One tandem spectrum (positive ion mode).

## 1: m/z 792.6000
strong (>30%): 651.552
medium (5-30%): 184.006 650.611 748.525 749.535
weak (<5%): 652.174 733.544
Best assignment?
No annotation. Observed at 2747 s.

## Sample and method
Organism: Homo sapiens
MS platform: LTQ Orbitrap Velos
Preparation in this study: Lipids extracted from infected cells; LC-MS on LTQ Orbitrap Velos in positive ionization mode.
Time: 48 h post-infection
Strain: 2B4
Dose: MOI 5
Material: cells
Treatment: icSARS-CoV delta ORF6 mutant infection
Method: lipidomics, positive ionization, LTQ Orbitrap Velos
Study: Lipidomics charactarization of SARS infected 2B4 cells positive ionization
